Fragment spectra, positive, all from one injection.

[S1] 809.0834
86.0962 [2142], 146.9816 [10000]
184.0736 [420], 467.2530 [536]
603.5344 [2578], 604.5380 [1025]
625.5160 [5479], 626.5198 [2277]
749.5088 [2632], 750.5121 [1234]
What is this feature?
Unassigned. RT = 794 s Energy setting: 30.

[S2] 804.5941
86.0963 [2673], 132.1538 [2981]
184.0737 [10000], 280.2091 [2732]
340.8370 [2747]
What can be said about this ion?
No confident match or formula. RT = 794 s Energy setting: 30.

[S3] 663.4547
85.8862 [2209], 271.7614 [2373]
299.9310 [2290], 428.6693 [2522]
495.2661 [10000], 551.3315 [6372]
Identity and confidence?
No annotation. RT = 794 s Energy setting: 30.

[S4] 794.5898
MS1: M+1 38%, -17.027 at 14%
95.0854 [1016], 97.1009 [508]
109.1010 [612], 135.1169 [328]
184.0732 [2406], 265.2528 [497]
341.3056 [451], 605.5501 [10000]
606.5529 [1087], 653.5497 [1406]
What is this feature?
The ion is C42H85NO10P+. Class: Glycerophospholipids. (p = 0.99). RT = 795 s Energy setting: 30.
Annotated peaks: 605.5501: C39H73O4+ | 265.2528: C18H33O+ | 184.0732: C5H15NO4P+ | 109.1010: C8H13+ | 97.1009: C7H13+ | 95.0854: C7H11+

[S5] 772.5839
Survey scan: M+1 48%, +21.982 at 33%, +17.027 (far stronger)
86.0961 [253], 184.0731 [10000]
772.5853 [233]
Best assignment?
The ion is C43H83NO8P+. Class: Glycerophospholipids. (p = 0.96). RT = 795 s Energy setting: 30.
Annotated peaks: 772.5853: C43H83NO8P+ precursor | 184.0731: C5H15NO4P+

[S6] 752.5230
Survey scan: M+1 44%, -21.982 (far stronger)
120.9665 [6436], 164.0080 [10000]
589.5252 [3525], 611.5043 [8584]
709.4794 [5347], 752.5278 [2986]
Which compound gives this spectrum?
Likely formula C40H76NO8P ([M+Na]+, ion C40H76NNaO8P+). Class: Glycerophospholipids. (p = 0.97). RT = 795 s Energy setting: 30.
Annotated peaks: 164.0080: C2H8NNaO4P+

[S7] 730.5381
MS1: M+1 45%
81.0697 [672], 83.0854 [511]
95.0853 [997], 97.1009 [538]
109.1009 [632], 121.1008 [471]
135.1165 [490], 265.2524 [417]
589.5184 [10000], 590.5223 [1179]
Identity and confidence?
PE 35:2, C40H76NO8P, [M+H]+; phosphatidylethanolamine by its class-specific fragments. Sum composition; the individual chains are not resolved. RT = 797 s Energy setting: 30.
Annotated peaks: 589.5184: C38H69O4+ | 265.2524: C18H33O+ | 135.1165: C10H15+ | 121.1008: C9H13+ | 109.1009: C8H13+ | 97.1009: C7H13+ | 95.0853: C7H11+ | 83.0854: C6H11+ | 81.0697: C6H9+

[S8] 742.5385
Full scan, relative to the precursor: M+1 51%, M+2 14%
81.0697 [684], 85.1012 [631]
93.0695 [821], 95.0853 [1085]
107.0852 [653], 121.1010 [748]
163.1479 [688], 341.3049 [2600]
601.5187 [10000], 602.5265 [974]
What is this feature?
phosphatidylethanolamine; PE 36:3; C41H76NO8P; [M+H]+. Sum composition; the individual chains are not resolved. RT = 797 s Energy setting: 30.
Annotated peaks: 602.5265: C35H73NO4P+ | 601.5187: C39H69O4+ | 341.3049: C21H41O3+ | 163.1479: C12H19+ | 121.1010: C9H13+ | 107.0852: C8H11+ | 95.0853: C7H11+ | 93.0695: C7H9+ | 85.1012: C6H13+ | 81.0697: C6H9+

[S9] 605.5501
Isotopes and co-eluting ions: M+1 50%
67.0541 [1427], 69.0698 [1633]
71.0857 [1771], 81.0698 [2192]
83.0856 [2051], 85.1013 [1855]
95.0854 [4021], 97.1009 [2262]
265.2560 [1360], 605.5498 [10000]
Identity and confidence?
The ion is C39H73O4+. Class: Glycerolipids. (p = 0.99). RT = 797 s Energy setting: 30.
Annotated peaks: 605.5498: C39H73O4+ precursor | 97.1009: C7H13+ | 95.0854: C7H11+ | 85.1013: C6H13+ | 83.0856: C6H11+ | 81.0698: C6H9+ | 71.0857: C5H11+ | 69.0698: C5H9+ | 67.0541: C5H7+

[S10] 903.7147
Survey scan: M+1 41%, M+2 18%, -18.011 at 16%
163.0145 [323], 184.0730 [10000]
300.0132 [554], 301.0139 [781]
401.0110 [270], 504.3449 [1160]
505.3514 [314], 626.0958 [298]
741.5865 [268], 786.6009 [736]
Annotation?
No confident match or formula. RT = 797 s Energy setting: 30.

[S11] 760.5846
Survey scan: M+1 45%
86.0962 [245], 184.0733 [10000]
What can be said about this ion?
Likely formula C42H82NO8P ([M+H]+, ion C42H83NO8P+). Class: Glycerophospholipids. (p = 0.94). RT = 798 s Energy setting: 30.
Annotated peaks: 184.0733: C5H15NO4P+

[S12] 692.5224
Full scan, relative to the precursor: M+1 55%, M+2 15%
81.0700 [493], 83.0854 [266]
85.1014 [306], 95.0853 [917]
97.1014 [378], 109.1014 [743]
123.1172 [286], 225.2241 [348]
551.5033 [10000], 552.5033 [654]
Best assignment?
phosphatidylethanolamine; PE 32:0; C37H74NO8P; [M+H]+. RT = 799 s Energy setting: 30.
Annotated peaks: 551.5033: C35H67O4+ | 109.1014: C8H13+ | 95.0853: C7H11+ | 81.0700: C6H9+

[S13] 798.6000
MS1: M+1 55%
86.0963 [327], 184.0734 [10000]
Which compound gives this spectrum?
Ion formula probably C45H85NO8P+. RT = 800 s Energy setting: 30.
Annotated peaks: 184.0734: C5H15NO4P+

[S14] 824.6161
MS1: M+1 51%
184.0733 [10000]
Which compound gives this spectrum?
Likely formula C47H86NO8P ([M+H]+, ion C47H87NO8P+). Class: Glycerophospholipids. (p = 0.99). RT = 800 s Energy setting: 30.
Annotated peaks: 184.0733: C5H15NO4P+

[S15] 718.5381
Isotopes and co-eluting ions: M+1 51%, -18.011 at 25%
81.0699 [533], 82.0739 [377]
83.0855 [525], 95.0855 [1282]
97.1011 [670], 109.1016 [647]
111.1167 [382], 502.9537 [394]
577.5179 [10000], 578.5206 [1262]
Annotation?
[M+H]+ of PE 34:1, C39H76NO8P (rule-based lipid annotation). RT = 800 s Energy setting: 30.
Annotated peaks: 577.5179: C37H69O4+ | 109.1016: C8H13+ | 97.1011: C7H13+ | 95.0855: C7H11+ | 83.0855: C6H11+ | 81.0699: C6H9+

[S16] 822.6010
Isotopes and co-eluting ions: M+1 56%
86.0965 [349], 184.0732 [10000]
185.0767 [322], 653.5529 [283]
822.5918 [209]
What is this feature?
The ion is C47H85NO8P+. Class: Glycerophospholipids. (p = 0.99). RT = 800 s Energy setting: 30.
Annotated peaks: 822.5918: C47H85NO8P+ precursor | 184.0732: C5H15NO4P+

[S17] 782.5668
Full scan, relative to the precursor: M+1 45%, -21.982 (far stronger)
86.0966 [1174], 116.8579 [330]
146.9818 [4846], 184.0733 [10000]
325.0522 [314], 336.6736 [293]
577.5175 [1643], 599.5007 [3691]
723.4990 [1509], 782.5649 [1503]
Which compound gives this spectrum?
The ion is C42H82NNaO8P+. Class: Glycerophospholipids. (p = 0.97). RT = 800 s Energy setting: 30.
Annotated peaks: 782.5649: C42H82NNaO8P+ precursor | 577.5175: C37H69O4+ | 146.9818: C2H5NaO4P+ | 86.0966: C5H12N+

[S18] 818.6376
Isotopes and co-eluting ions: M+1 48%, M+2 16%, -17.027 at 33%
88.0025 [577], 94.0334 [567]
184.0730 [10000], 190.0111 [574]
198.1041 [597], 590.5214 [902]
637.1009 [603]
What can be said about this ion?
Unassigned. RT = 800 s Energy setting: 30.

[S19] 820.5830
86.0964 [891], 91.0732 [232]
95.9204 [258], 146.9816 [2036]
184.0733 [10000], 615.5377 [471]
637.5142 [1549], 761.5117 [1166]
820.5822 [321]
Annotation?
The ion is C45H84NNaO8P+. Class: Glycerophospholipids. This ion alone may not settle the call. (p = 0.98). RT = 800 s Energy setting: 30.
Annotated peaks: 820.5822: C45H84NNaO8P+ precursor | 146.9816: C2H5NaO4P+ | 86.0964: C5H12N+

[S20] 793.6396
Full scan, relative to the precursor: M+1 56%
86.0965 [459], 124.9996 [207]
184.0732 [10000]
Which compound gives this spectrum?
Likely formula C43H86NO8P ([M+NH4]+, ion C43H90N2O8P+). Class: Glycerophospholipids. (p = 0.92). RT = 800 s Energy setting: 30.
Annotated peaks: 184.0732: C5H15NO4P+ | 86.0965: C5H12N+

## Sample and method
Sample origin: Caenorhabditis elegans
Acquired on: Thermo Orbitrap ID-X Tribrid
Material: whole worms (day 1 adults)
Time: day 1 adult
Method: positive mode lipidomics, C18
Genotype: wild type
Medium: NGM plates with OP50, 51 mM NaCl
Run details: sample source: C.Elegans tissue
Data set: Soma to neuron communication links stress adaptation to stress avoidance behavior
